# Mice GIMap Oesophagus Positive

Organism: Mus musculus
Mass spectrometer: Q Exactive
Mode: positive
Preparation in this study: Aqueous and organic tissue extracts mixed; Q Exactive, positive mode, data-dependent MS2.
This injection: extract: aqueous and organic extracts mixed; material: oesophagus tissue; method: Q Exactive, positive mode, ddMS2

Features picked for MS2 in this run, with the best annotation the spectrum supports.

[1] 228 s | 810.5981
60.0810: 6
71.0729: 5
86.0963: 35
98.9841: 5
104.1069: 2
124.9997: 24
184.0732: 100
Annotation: [M+H]+ of PC 38:4, C46H84NO8P (rule-based lipid annotation). Only the total of carbons and double bonds is known.
Peak formulas, by exact mass: m/z 184.0732 C5H15NO4P+; m/z 124.9997 C2H6O4P+; m/z 98.9841 H4O4P+; m/z 86.0963 C5H12N+; m/z 60.0810 C3H10N+

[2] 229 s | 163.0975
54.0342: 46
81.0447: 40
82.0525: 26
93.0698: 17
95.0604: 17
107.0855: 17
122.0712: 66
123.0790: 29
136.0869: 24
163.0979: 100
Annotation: Ion formula C8H11N4+; adduct and structure open. (p = 1.00).
Peak formulas, by exact mass: m/z 163.0979 C8H11N4+ precursor; m/z 136.0869 C7H10N3+ loss of HCN; m/z 123.0790 C6H9N3+•; m/z 122.0712 C6H8N3+ loss of C2H3N; m/z 95.0604 C5H7N2+ loss of C3H4N2; m/z 81.0447 C4H5N2+ loss of C4H6N2; m/z 54.0342 C3H4N+ loss of C5H7N3

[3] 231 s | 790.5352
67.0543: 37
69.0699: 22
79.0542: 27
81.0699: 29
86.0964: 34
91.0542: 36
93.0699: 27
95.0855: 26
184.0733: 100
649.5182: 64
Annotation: Ion formula C45H77NO8P+; adduct and structure open. Class: Glycerophospholipids. (p = 1.00).
Peak formulas, by exact mass: m/z 649.5182 C43H69O4+ loss of C2H8NO4P; m/z 184.0733 C5H15NO4P+; m/z 95.0855 C7H11+; m/z 93.0699 C7H9+; m/z 91.0542 C7H7+; m/z 86.0964 C5H12N+; m/z 81.0699 C6H9+; m/z 79.0542 C6H7+; m/z 69.0699 C5H9+; m/z 67.0543 C5H7+

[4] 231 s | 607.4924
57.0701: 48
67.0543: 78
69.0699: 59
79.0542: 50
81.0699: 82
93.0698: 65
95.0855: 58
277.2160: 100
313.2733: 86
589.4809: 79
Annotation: Tentative composition C37H67O6+.
Peak formulas, by exact mass: m/z 589.4809 C37H65O5+ loss of H2O; m/z 313.2733 C19H37O3+; m/z 277.2160 C18H29O2+; m/z 95.0855 C7H11+; m/z 93.0698 C7H9+; m/z 81.0699 C6H9+; m/z 79.0542 C6H7+; m/z 69.0699 C5H9+; m/z 67.0543 C5H7+; m/z 57.0701 C4H9+

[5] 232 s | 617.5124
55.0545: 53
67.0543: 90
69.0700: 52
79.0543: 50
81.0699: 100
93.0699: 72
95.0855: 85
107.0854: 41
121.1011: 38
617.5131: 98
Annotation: Tentative composition C39H69O5+. (p = 0.70).
Peak formulas, by exact mass: m/z 617.5131 C39H69O5+ precursor; m/z 107.0854 C8H11+; m/z 95.0855 C7H11+; m/z 93.0699 C7H9+; m/z 81.0699 C6H9+; m/z 79.0543 C6H7+; m/z 69.0700 C5H9+; m/z 67.0543 C5H7+; m/z 55.0545 C4H7+

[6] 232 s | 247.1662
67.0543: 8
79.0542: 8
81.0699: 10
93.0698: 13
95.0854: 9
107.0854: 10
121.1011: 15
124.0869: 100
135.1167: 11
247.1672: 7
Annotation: Ion formula C12H19N6+; adduct and structure open. (p = 0.98).
Peak formulas, by exact mass: m/z 247.1672 C12H19N6+ precursor; m/z 124.0869 C6H10N3+ loss of C6H9N3; m/z 107.0854 C8H11+ loss of C4H8N6; m/z 95.0854 C7H11+ loss of C5H8N6; m/z 93.0698 C7H9+ loss of C5H10N6; m/z 81.0699 C6H9+ loss of C6H10N6; m/z 79.0542 C6H7+ loss of C6H12N6; m/z 67.0543 C5H7+ loss of C7H12N6

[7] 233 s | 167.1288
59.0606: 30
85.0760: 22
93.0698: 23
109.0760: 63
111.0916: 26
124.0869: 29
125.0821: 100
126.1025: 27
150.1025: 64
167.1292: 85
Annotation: Ion formula C8H15N4+; adduct and structure open. (p = 0.99).
Peak formulas, by exact mass: m/z 167.1292 C8H15N4+ precursor; m/z 150.1025 C8H12N3+ loss of NH3; m/z 126.1025 C6H12N3+ loss of C2H3N; m/z 125.0821 C5H9N4+ loss of C3H6; m/z 124.0869 C6H10N3+ loss of C2H5N; m/z 111.0916 C6H11N2+ loss of C2H4N2; m/z 109.0760 C6H9N2+ loss of C2H6N2; m/z 85.0760 C4H9N2+ loss of C4H6N2; m/z 59.0606 C2H7N2+ loss of C6H8N2

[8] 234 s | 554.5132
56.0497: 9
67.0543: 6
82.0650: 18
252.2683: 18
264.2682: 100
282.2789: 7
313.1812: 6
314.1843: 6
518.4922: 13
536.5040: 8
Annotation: Likely formula C34H67NO4 ([M+H]+, ion C34H68NO4+). Class: Sphingolipids. (p = 1.00).
Peak formulas, by exact mass: m/z 536.5040 C34H66NO3+ loss of H2O; m/z 518.4922 C34H64NO2+ loss of 2 H2O; m/z 282.2789 C18H36NO+; m/z 264.2682 C18H34N+; m/z 252.2683 C17H34N+; m/z 82.0650 C5H8N+; m/z 67.0543 C5H7+; m/z 56.0497 C3H6N+

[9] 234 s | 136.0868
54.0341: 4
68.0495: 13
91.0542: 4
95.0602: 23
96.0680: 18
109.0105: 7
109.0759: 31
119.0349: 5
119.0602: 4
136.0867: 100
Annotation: Ion formula C7H10N3+; adduct and structure open. (p = 1.00).
Peak formulas, by exact mass: m/z 136.0867 C7H10N3+ precursor; m/z 119.0602 C7H7N2+ loss of NH3; m/z 109.0759 C6H9N2+ loss of HCN; m/z 95.0602 C5H7N2+ loss of C2H3N; m/z 68.0495 C4H6N+ loss of C3H4N2; m/z 54.0341 C3H4N+ loss of C4H6N2

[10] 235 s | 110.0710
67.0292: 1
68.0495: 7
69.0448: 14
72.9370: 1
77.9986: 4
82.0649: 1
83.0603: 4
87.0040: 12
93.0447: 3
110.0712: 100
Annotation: Ion formula C5H8N3+; adduct and structure open. (p = 1.00).
Peak formulas, by exact mass: m/z 110.0712 C5H8N3+ precursor; m/z 93.0447 C5H5N2+ loss of NH3; m/z 83.0603 C4H7N2+ loss of HCN; m/z 69.0448 C3H5N2+ loss of C2H3N; m/z 68.0495 C4H6N+ loss of CH2N2

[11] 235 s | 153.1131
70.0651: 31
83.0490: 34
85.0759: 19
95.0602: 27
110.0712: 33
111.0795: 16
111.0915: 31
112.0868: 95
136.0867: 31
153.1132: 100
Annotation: Ion formula C7H13N4+; adduct and structure open. (p = 0.99).
Peak formulas, by exact mass: m/z 153.1132 C7H13N4+ precursor; m/z 136.0867 C7H10N3+ loss of NH3; m/z 112.0868 C5H10N3+ loss of C2H3N; m/z 111.0915 C6H11N2+ loss of CH2N2; m/z 110.0712 C5H8N3+ loss of C2H5N; m/z 95.0602 C5H7N2+ loss of C2H6N2; m/z 85.0759 C4H9N2+ loss of C3H4N2; m/z 70.0651 C4H8N+ loss of C3H5N3

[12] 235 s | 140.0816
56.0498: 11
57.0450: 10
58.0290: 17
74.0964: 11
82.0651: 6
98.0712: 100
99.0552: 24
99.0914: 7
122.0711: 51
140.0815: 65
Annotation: Likely formula C6H9N3O ([M+H]+, ion C6H10N3O+). (p = 0.85).
Peak formulas, by exact mass: m/z 140.0815 C6H10N3O+ precursor; m/z 122.0711 C6H8N3+ loss of H2O; m/z 99.0552 C4H7N2O+ loss of C2H3N; m/z 98.0712 C4H8N3+ loss of C2H2O; m/z 82.0651 C5H8N+ loss of CH2N2O; m/z 58.0290 C2H4NO+ loss of C4H6N2; m/z 57.0450 C2H5N2+ loss of C4H5NO; m/z 56.0498 C3H6N+ loss of C3H4N2O

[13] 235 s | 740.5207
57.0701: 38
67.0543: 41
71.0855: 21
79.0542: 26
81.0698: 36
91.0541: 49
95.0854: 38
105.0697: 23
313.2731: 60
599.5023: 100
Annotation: Level 3: PE 36:4 | C41H74NO8P | [M+H]+. Sum composition; the individual chains are not resolved.
Peak formulas, by exact mass: m/z 599.5023 C39H67O4+ loss of C2H8NO4P; m/z 313.2731 C19H37O3+; m/z 105.0697 C8H9+; m/z 95.0854 C7H11+; m/z 91.0541 C7H7+; m/z 81.0698 C6H9+; m/z 79.0542 C6H7+; m/z 71.0855 C5H11+; m/z 67.0543 C5H7+; m/z 57.0701 C4H9+

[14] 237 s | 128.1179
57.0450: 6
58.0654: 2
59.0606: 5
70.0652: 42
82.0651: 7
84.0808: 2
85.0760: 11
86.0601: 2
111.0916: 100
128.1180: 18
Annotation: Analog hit: 1-Methylhistamine | Cn1cnc(CCN)c1 | [M+H]+ | delta +2.0157 | +H2. Formula C6H13N3, [M+H]+. Treat the relationship as a lead only.
Peak formulas, by exact mass: m/z 128.1180 C6H14N3+ precursor; m/z 111.0916 C6H11N2+ loss of NH3; m/z 84.0808 C5H10N+ loss of CH4N2; m/z 82.0651 C5H8N+ loss of CH6N2; m/z 70.0652 C4H8N+ loss of C2H6N2; m/z 58.0654 C3H8N+ loss of C3H6N2

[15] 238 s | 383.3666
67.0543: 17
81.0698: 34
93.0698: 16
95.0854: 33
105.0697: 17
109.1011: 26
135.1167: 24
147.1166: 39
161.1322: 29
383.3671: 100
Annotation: Ion formula C28H47+; adduct and structure open. Class: Steroids and steroid derivatives. (p = 1.00).
Peak formulas, by exact mass: m/z 383.3671 C28H47+ precursor; m/z 161.1322 C12H17+; m/z 147.1166 C11H15+; m/z 135.1167 C10H15+; m/z 109.1011 C8H13+; m/z 105.0697 C8H9+; m/z 95.0854 C7H11+; m/z 93.0698 C7H9+; m/z 81.0698 C6H9+; m/z 67.0543 C5H7+

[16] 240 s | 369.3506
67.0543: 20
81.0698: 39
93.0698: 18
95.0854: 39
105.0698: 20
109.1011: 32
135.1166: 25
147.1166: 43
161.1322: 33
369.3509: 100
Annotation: Ion formula C27H45+; adduct and structure open. Class: Steroids and steroid derivatives. (p = 1.00).
Peak formulas, by exact mass: m/z 369.3509 C27H45+ precursor; m/z 161.1322 C12H17+; m/z 147.1166 C11H15+; m/z 135.1166 C10H15+; m/z 109.1011 C8H13+; m/z 105.0698 C8H9+; m/z 95.0854 C7H11+; m/z 93.0698 C7H9+; m/z 81.0698 C6H9+; m/z 67.0543 C5H7+

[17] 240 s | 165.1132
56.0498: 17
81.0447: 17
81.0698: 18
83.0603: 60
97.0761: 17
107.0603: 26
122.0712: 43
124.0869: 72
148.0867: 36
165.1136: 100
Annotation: Ion formula C8H13N4+; adduct and structure open. (p = 1.00).
Peak formulas, by exact mass: m/z 165.1136 C8H13N4+ precursor; m/z 148.0867 C8H10N3+ loss of NH3; m/z 124.0869 C6H10N3+ loss of C2H3N; m/z 122.0712 C6H8N3+ loss of C2H5N; m/z 107.0603 C6H7N2+ loss of C2H6N2; m/z 97.0761 C5H9N2+ loss of C3H4N2; m/z 83.0603 C4H7N2+ loss of C4H6N2; m/z 81.0698 C6H9+ loss of C2H4N4; m/z 81.0447 C4H5N2+ loss of C4H8N2; m/z 56.0498 C3H6N+ loss of C5H7N3

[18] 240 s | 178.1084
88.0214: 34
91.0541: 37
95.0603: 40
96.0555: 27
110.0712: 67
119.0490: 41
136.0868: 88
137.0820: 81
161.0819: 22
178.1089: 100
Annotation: Ion formula C8H12N5+; adduct and structure open. (p = 1.00).
Peak formulas, by exact mass: m/z 178.1089 C8H12N5+ precursor; m/z 161.0819 C8H9N4+ loss of NH3; m/z 137.0820 C6H9N4+ loss of C2H3N; m/z 136.0868 C7H10N3+ loss of CH2N2; m/z 110.0712 C5H8N3+ loss of C3H4N2; m/z 96.0555 C4H6N3+ loss of C4H6N2; m/z 95.0603 C5H7N2+ loss of C3H5N3

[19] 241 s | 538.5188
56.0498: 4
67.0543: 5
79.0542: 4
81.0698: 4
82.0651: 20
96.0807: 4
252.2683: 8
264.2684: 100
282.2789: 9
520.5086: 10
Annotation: Cer 18:1;O2/16:0, C34H67NO3, [M+H]+; ceramide by its class-specific fragments. Double-bond positions are not determined.
Peak formulas, by exact mass: m/z 520.5086 C34H66NO2+ loss of H2O; m/z 282.2789 C18H36NO+; m/z 264.2684 C18H34N+; m/z 252.2683 C17H34N+; m/z 96.0807 C6H10N+; m/z 82.0651 C5H8N+; m/z 81.0698 C6H9+; m/z 67.0543 C5H7+; m/z 56.0498 C3H6N+

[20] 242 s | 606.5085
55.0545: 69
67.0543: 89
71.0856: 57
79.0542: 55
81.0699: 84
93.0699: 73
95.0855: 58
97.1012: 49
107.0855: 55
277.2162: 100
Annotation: Likely formula C37H64O5 ([M+NH4]+, ion C37H68NO5+). (p = 0.70).
Peak formulas, by exact mass: m/z 277.2162 C18H29O2+; m/z 107.0855 C8H11+; m/z 97.1012 C7H13+; m/z 95.0855 C7H11+; m/z 93.0699 C7H9+; m/z 81.0699 C6H9+; m/z 79.0542 C6H7+; m/z 71.0856 C5H11+; m/z 67.0543 C5H7+; m/z 55.0545 C4H7+

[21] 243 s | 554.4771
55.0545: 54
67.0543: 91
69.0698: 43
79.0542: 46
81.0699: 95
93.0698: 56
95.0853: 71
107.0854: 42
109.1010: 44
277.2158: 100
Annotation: Tentative composition C33H64NO5+. (p = 0.52).
Peak formulas, by exact mass: m/z 277.2158 C18H29O2+; m/z 109.1010 C8H13+; m/z 107.0854 C8H11+; m/z 95.0853 C7H11+; m/z 93.0698 C7H9+; m/z 81.0699 C6H9+; m/z 79.0542 C6H7+; m/z 69.0698 C5H9+; m/z 67.0543 C5H7+; m/z 55.0545 C4H7+

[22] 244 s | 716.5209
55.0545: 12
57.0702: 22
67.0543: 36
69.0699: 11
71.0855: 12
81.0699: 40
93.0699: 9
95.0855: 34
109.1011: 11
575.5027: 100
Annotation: Fragments are those of a phosphatidylethanolamine. Mass fits PE 34:2, C39H74NO8P, as [M+H]+. Only the total of carbons and double bonds is known.
Peak formulas, by exact mass: m/z 575.5027 C37H67O4+ loss of C2H8NO4P; m/z 109.1011 C8H13+; m/z 95.0855 C7H11+; m/z 93.0699 C7H9+; m/z 81.0699 C6H9+; m/z 71.0855 C5H11+; m/z 69.0699 C5H9+; m/z 67.0543 C5H7+; m/z 57.0702 C4H9+; m/z 55.0545 C4H7+

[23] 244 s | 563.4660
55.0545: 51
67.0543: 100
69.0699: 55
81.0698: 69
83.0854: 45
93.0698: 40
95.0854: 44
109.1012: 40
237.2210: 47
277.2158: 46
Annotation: Ion formula C35H63O5+; adduct and structure open. (p = 0.91).
Peak formulas, by exact mass: m/z 277.2158 C18H29O2+; m/z 237.2210 C16H29O+; m/z 109.1012 C8H13+; m/z 95.0854 C7H11+; m/z 93.0698 C7H9+; m/z 83.0854 C6H11+; m/z 81.0698 C6H9+; m/z 69.0699 C5H9+; m/z 67.0543 C5H7+; m/z 55.0545 C4H7+

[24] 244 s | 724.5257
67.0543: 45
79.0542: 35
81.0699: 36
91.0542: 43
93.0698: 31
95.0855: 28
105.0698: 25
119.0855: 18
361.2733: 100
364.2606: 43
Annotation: Ion formula C41H75NO7P+; adduct and structure open. Class: Glycerophospholipids. (p = 1.00).
Peak formulas, by exact mass: m/z 364.2606 C18H39NO4P+; m/z 361.2733 C23H37O3+; m/z 119.0855 C9H11+; m/z 105.0698 C8H9+; m/z 95.0855 C7H11+; m/z 93.0698 C7H9+; m/z 91.0542 C7H7+; m/z 81.0699 C6H9+; m/z 79.0542 C6H7+; m/z 67.0543 C5H7+

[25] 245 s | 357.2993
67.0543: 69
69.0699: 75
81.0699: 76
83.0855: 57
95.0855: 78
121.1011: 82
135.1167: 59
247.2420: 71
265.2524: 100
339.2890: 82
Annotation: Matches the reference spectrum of MG 18:1: C21H40O4, ion [M+H]+. The chain is known only by its carbons and double bonds. Belongs to monoacylglycerol.
Peak formulas, by exact mass: m/z 339.2890 C21H39O3+ loss of H2O; m/z 265.2524 C18H33O+ loss of C3H8O3; m/z 247.2420 C18H31+ loss of C3H10O4; m/z 135.1167 C10H15+; m/z 95.0855 C7H11+; m/z 83.0855 C6H11+; m/z 81.0699 C6H9+; m/z 69.0699 C5H9+; m/z 67.0543 C5H7+

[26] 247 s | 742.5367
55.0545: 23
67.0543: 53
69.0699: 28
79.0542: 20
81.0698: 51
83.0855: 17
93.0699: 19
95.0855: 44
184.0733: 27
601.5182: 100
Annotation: Ion formula C41H77NO8P+; adduct and structure open. Class: Glycerophospholipids. (p = 1.00).
Peak formulas, by exact mass: m/z 601.5182 C39H69O4+ loss of C2H8NO4P; m/z 184.0733 C5H15NO4P+; m/z 95.0855 C7H11+; m/z 93.0699 C7H9+; m/z 83.0855 C6H11+; m/z 81.0698 C6H9+; m/z 79.0542 C6H7+; m/z 69.0699 C5H9+; m/z 67.0543 C5H7+; m/z 55.0545 C4H7+

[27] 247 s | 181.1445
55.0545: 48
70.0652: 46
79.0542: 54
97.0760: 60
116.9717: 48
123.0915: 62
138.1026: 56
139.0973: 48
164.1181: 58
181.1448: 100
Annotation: Ion formula C9H17N4+; adduct and structure open. (p = 0.98).
Peak formulas, by exact mass: m/z 181.1448 C9H17N4+ precursor; m/z 164.1181 C9H14N3+ loss of NH3; m/z 139.0973 C6H11N4+ loss of C3H6; m/z 138.1026 C7H12N3+ loss of C2H5N; m/z 123.0915 C7H11N2+ loss of C2H6N2; m/z 97.0760 C5H9N2+ loss of C4H8N2; m/z 79.0542 C6H7+ loss of C3H10N4; m/z 70.0652 C4H8N+ loss of C5H9N3; m/z 55.0545 C4H7+ loss of C5H10N4

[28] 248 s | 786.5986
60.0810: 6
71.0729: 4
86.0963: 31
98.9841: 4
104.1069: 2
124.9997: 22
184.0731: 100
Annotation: Fragments are those of a phosphatidylcholine. Mass fits PC 36:2, C44H84NO8P, as [M+H]+. Sum composition; the individual chains are not resolved.
Peak formulas, by exact mass: m/z 184.0731 C5H15NO4P+; m/z 124.9997 C2H6O4P+; m/z 98.9841 H4O4P+; m/z 86.0963 C5H12N+; m/z 60.0810 C3H10N+

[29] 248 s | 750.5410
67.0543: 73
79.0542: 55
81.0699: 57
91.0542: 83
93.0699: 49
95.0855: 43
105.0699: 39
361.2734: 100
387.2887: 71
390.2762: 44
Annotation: Ion formula C43H77NO7P+; adduct and structure open. Class: Glycerophospholipids. (p = 0.96).
Peak formulas, by exact mass: m/z 390.2762 C20H41NO4P+; m/z 387.2887 C25H39O3+; m/z 361.2734 C23H37O3+; m/z 105.0699 C8H9+; m/z 95.0855 C7H11+; m/z 93.0699 C7H9+; m/z 91.0542 C7H7+; m/z 81.0699 C6H9+; m/z 79.0542 C6H7+; m/z 67.0543 C5H7+

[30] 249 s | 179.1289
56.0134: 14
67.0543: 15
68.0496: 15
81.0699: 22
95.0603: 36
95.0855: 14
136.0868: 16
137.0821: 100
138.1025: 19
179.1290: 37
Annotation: Ion formula C9H15N4+; adduct and structure open. (p = 1.00).
Peak formulas, by exact mass: m/z 179.1290 C9H15N4+ precursor; m/z 138.1025 C7H12N3+ loss of C2H3N; m/z 137.0821 C6H9N4+ loss of C3H6; m/z 136.0868 C7H10N3+ loss of C2H5N; m/z 95.0855 C7H11+ loss of C2H4N4; m/z 95.0603 C5H7N2+ loss of C4H8N2; m/z 81.0699 C6H9+ loss of C3H6N4; m/z 68.0496 C4H6N+ loss of C5H9N3; m/z 67.0543 C5H7+ loss of C4H8N4

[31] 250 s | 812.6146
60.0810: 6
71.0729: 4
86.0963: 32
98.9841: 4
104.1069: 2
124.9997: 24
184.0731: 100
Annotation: phosphatidylcholine; PC 38:3; C46H86NO8P; [M+H]+.
Peak formulas, by exact mass: m/z 184.0731 C5H15NO4P+; m/z 124.9997 C2H6O4P+; m/z 98.9841 H4O4P+; m/z 86.0963 C5H12N+; m/z 60.0810 C3H10N+

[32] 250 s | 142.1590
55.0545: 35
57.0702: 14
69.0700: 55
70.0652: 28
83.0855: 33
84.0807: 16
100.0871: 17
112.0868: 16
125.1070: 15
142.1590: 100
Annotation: Ion formula C9H20N+; adduct and structure open. (p = 0.99).
Peak formulas, by exact mass: m/z 142.1590 C9H20N+ precursor; m/z 84.0807 C5H10N+ loss of C4H10; m/z 83.0855 C6H11+ loss of C3H9N; m/z 70.0652 C4H8N+ loss of C5H12; m/z 69.0700 C5H9+ loss of C4H11N; m/z 57.0702 C4H9+ loss of C5H11N; m/z 55.0545 C4H7+ loss of C5H13N

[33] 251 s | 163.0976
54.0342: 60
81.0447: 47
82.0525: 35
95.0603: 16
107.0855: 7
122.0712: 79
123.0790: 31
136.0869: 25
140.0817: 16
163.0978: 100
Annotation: Ion formula C8H11N4+; adduct and structure open. (p = 1.00).
Peak formulas, by exact mass: m/z 163.0978 C8H11N4+ precursor; m/z 136.0869 C7H10N3+ loss of HCN; m/z 123.0790 C6H9N3+•; m/z 122.0712 C6H8N3+ loss of C2H3N; m/z 95.0603 C5H7N2+ loss of C3H4N2; m/z 81.0447 C4H5N2+ loss of C4H6N2; m/z 54.0342 C3H4N+ loss of C5H7N3

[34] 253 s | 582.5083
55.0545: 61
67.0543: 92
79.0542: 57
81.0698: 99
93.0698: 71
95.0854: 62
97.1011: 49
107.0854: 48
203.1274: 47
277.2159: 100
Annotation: Tentative composition C35H68NO5+. This ion alone may not settle the call. (p = 0.73).
Peak formulas, by exact mass: m/z 277.2159 C18H29O2+; m/z 203.1274 C10H19O4+; m/z 107.0854 C8H11+; m/z 97.1011 C7H13+; m/z 95.0854 C7H11+; m/z 93.0698 C7H9+; m/z 81.0698 C6H9+; m/z 79.0542 C6H7+; m/z 67.0543 C5H7+; m/z 55.0545 C4H7+

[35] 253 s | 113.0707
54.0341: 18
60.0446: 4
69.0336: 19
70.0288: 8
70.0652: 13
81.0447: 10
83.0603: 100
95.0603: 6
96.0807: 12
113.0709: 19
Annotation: Ion formula C5H9N2O+; adduct and structure open. (p = 1.00).
Peak formulas, by exact mass: m/z 113.0709 C5H9N2O+ precursor; m/z 95.0603 C5H7N2+ loss of H2O; m/z 83.0603 C4H7N2+ loss of CH2O; m/z 81.0447 C4H5N2+ loss of CH4O; m/z 70.0652 C4H8N+ loss of HNCO; m/z 70.0288 C3H4NO+ loss of C2H5N; m/z 69.0336 C4H5O+ loss of CH4N2; m/z 54.0341 C3H4N+ loss of C2H5NO

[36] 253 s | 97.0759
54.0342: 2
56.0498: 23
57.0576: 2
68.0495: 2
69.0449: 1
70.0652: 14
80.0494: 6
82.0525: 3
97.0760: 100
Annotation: Ion formula C5H9N2+; adduct and structure open. (p = 1.00).
Peak formulas, by exact mass: m/z 97.0760 C5H9N2+ precursor; m/z 80.0494 C5H6N+ loss of NH3; m/z 70.0652 C4H8N+ loss of HCN; m/z 69.0449 C3H5N2+ loss of C2H4; m/z 68.0495 C4H6N+ loss of CH3N; m/z 56.0498 C3H6N+ loss of C2H3N; m/z 54.0342 C3H4N+ loss of C2H5N

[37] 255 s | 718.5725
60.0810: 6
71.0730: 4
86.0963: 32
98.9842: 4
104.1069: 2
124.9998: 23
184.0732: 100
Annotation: Level 3: PC O-32:1 | C40H80NO7P | [M+H]+.
Peak formulas, by exact mass: m/z 184.0732 C5H15NO4P+; m/z 124.9998 C2H6O4P+; m/z 86.0963 C5H12N+; m/z 60.0810 C3H10N+

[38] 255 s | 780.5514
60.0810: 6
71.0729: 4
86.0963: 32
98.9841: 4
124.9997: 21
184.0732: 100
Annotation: [M+H]+ of PC 36:5, C44H78NO8P (rule-based lipid annotation).
Peak formulas, by exact mass: m/z 184.0732 C5H15NO4P+; m/z 124.9997 C2H6O4P+; m/z 86.0963 C5H12N+; m/z 60.0810 C3H10N+
